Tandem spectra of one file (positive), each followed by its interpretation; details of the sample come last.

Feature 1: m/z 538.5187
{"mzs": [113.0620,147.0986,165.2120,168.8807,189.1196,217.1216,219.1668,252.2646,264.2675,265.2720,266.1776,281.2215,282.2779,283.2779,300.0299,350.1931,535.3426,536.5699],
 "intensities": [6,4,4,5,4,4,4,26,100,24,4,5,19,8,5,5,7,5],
 "ann": ["","","","","","","","","C18H34N+","","","","C18H36NO+","","","","",""]}
Interpretation: [M+H]+ of Cer 18:1;O2/16:0, C34H67NO3 (rule-based lipid annotation). RT 522 s.

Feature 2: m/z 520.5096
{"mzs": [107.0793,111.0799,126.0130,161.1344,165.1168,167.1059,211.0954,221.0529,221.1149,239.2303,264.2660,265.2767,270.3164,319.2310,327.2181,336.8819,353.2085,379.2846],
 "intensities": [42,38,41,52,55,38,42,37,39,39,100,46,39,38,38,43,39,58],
 "ann": ["","C7H11O+","","","","C10H15O2+","","","","","","","C18H40N+","","","","",""]}
Interpretation: Fragments are those of a ceramide. Mass fits Cer 18:1;O2/16:0, C34H67NO3, as [M+H-H2O]+. RT 526 s.

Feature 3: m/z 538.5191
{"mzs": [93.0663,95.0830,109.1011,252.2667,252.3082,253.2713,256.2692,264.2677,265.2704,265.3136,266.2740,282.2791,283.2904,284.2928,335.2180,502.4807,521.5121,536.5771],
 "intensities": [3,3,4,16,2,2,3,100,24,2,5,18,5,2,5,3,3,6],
 "ann": ["","","","C17H34N+","","","","C18H34N+","","","","C18H36NO+","","","","","",""]}
Interpretation: Head-group and chain ions give ceramide: Cer 18:1;O2/16:0, C34H67NO3, [M+H]+. RT 535 s.

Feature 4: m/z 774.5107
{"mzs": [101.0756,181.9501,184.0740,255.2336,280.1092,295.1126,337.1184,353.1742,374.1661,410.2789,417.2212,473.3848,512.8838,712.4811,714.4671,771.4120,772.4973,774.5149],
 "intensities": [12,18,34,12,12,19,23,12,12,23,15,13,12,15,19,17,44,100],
 "ann": ["","","","","C14H19NO3P+","C22H15O+","C17H22O5P+","","","","","","","","","","",""]}
Interpretation: [M+H]+ of PC 36:8, C44H72NO8P (rule-based lipid annotation). RT 630 s.

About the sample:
Sample origin: Pseudomonas aeruginosa
Mass spectrometer: maXis
This injection: treatment: no bicarbonate (control); strain: PA14
Study: Bicarbonate and Pseudomonas 3D
Accession: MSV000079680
